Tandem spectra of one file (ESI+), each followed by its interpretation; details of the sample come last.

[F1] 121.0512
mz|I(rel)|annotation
52.0186|4|C3H2N+ (C2H3N3 lost)
67.0295|20|C3H3N2+ (C2H2N2 lost)
94.0400|64|C4H4N3+ (HCN lost)
121.0507|100|precursor
Interpretation: Purine, C5H4N4, [M+H]+, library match (level 2). SMILES c1ncc2nc[nH]c2n1 Regioisomers cannot be ruled out by MS2. Belongs to Organoheterocyclic compounds / Imidazopyrimidines.

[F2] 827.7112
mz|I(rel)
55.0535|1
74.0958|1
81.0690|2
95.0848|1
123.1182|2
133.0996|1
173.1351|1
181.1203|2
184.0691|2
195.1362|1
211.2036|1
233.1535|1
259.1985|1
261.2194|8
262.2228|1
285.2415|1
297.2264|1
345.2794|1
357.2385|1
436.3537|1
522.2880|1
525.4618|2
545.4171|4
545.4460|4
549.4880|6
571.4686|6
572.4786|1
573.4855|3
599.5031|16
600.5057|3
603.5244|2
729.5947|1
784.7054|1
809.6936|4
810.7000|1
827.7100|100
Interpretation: Unassigned.

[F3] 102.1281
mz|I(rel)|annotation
41.0395|8|C3H5+ (C3H11N lost)
44.0496|17|C2H6N+ (C4H10 lost)
46.0655|53|C2H8N+ (C4H8 lost)
57.0693|5|C4H9+ (C2H7N lost)
58.0653|100|C3H8N+ (C3H8 lost)
72.0447|5|
72.0802|20|C4H10N+ (C2H6 lost)
74.0963|61|C4H12N+ (C2H4 lost)
84.9382|4|
102.1273|44|precursor
Interpretation: The ion is C6H16N+. Likely class: Organonitrogen compounds. May be an in-source fragment. Confidence 1.00.

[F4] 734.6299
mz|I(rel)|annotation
99.0794|8|C6H11O+
163.1484|5|C12H19+
235.2033|5|
261.2212|6|C18H29O+
435.3467|82|C27H47O4+
436.3452|12|
437.3624|100|C27H49O4+
438.3638|16|
439.3769|39|C27H51O4+
461.3598|10|
489.3927|24|C31H53O4+
490.3931|7|
491.4044|8|
517.4228|25|C33H57O4+
545.4572|14|C35H61O4+ (C10H23NO2 lost)
573.4847|11|
601.5175|46|C39H69O4+ (C6H15NO2 lost)
602.5179|8|
717.6037|5|C45H81O6+ (NH3 lost)
734.6285|12|precursor
Interpretation: Level 3: TG 42:3 | C45H80O6 | [M+NH4]+. Only the total of carbons and double bonds is known.

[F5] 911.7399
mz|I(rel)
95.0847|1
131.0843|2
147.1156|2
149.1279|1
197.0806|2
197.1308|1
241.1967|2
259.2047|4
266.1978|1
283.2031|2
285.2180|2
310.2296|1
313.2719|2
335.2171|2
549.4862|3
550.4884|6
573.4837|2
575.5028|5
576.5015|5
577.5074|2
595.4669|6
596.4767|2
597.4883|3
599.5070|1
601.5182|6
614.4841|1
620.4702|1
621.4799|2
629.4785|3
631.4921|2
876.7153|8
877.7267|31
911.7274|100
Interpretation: Not annotated.

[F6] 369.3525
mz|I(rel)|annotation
57.0696|21|C4H9+
69.0688|20|
71.0854|29|C5H11+
81.0694|45|C6H9+
83.0852|13|C6H11+
93.0695|17|C7H9+
95.0848|33|C7H11+
97.1001|43|C7H13+
105.0695|28|C8H9+
109.1012|63|C8H13+
111.1151|17|
119.0848|28|C9H11+
120.0894|11|
121.1002|27|C9H13+
123.1160|32|C9H15+
133.1012|18|C10H13+
135.1163|85|C10H15+
137.1299|15|
147.1166|81|C11H15+
149.1323|45|C11H17+
161.1326|76|C12H17+
173.1351|15|
175.1474|44|C13H19+ (C14H26 lost)
177.1618|13|
189.1627|40|C14H21+ (C13H24 lost)
203.1798|22|C15H23+ (C12H22 lost)
215.1798|25|C16H23+ (C11H22 lost)
219.2118|12|
229.1914|23|
233.2287|17|
243.2097|13|C18H27+ (C9H18 lost)
257.2268|14|C19H29+ (C8H16 lost)
259.2413|16|C19H31+ (C8H14 lost)
273.2581|19|C20H33+ (C7H12 lost)
287.2746|12|
369.3505|100|precursor
Interpretation: The ion is C27H45+. Likely class: Steroids and steroid derivatives. Confidence 1.00.

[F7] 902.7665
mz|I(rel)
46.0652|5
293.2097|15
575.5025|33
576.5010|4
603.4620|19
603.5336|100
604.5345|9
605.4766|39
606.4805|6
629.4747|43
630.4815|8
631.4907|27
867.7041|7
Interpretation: Unassigned.

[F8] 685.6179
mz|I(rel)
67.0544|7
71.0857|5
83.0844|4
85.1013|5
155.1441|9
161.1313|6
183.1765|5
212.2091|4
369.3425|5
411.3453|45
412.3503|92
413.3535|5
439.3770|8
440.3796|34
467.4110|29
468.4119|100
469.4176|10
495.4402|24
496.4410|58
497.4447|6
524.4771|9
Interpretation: No annotation.

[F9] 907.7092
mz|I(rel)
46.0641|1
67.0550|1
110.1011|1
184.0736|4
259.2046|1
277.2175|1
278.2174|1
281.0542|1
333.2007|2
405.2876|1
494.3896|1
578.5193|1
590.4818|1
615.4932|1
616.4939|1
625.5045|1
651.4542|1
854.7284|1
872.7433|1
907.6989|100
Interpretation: Not annotated.

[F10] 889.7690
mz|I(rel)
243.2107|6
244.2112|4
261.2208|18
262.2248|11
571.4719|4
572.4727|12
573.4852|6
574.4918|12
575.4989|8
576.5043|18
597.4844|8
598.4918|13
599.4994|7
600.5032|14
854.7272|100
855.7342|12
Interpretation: Not annotated.

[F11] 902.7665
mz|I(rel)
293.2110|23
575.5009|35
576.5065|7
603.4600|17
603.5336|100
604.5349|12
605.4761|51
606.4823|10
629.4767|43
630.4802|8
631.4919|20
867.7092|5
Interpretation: No confident match or formula.

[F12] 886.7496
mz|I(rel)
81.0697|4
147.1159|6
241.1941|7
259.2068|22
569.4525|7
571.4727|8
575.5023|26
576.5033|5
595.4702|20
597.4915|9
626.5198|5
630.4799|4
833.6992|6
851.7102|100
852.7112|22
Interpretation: Unassigned.

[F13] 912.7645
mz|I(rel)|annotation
241.1949|4|C18H25+
259.2038|11|
576.5056|9|
595.4727|19|C39H63O4+
597.4886|13|C39H65O4+
599.5035|7|C39H67O4+
601.5176|17|C39H69O4+
877.7252|100|C57H97O6+ (H2O + NH3 lost)
878.7272|22|
Interpretation: Tentative: TG 54:6;O (C57H98O7, [M+NH4]+). Belongs to triacylglycerol.

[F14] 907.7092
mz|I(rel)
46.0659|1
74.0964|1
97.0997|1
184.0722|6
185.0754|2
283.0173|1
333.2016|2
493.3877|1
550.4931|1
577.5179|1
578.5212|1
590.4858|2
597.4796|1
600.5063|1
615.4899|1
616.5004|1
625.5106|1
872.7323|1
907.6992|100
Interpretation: Unassigned.

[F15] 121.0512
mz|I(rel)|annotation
52.0183|5|C3H2N+ (C2H3N3 lost)
67.0293|21|C3H3N2+ (C2H2N2 lost)
94.0398|65|C4H4N3+ (HCN lost)
121.0506|100|precursor
Interpretation: [M+H]+ of Purine (C5H4N4); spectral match. c1ncc2nc[nH]c2n1 No standard was run, so an isomer is possible. (Organoheterocyclic compounds / Imidazopyrimidines).

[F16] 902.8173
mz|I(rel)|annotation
603.5333|100|C39H71O4+
604.5371|19|
629.4783|5|
902.8144|19|precursor
Interpretation: Lipid: TG 54:3 (C57H104O6, [M+NH4]+).

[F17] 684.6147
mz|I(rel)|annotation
183.1742|5|C12H23O+
439.3774|62|C27H51O4+
440.3816|9|
467.4090|100|C29H55O4+
468.4118|14|
495.4389|5|C31H59O4+ (C10H23NO2 lost)
Interpretation: Level 3: TG 38:0 | C41H78O6 | [M+NH4]+.

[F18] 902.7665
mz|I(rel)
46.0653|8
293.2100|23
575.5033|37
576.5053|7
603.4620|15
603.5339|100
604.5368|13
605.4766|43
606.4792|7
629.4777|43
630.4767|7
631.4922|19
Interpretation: No confident match or formula.

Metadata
Organism or sample type: Homo sapiens
Instrument: 6545 Q-TOF LC/MS
Study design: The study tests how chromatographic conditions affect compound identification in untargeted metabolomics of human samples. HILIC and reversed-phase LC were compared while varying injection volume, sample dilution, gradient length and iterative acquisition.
Sample: dose: 25 uL injection
Dataset: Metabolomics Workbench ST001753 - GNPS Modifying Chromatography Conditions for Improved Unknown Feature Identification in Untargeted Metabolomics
Keywords: GNPS
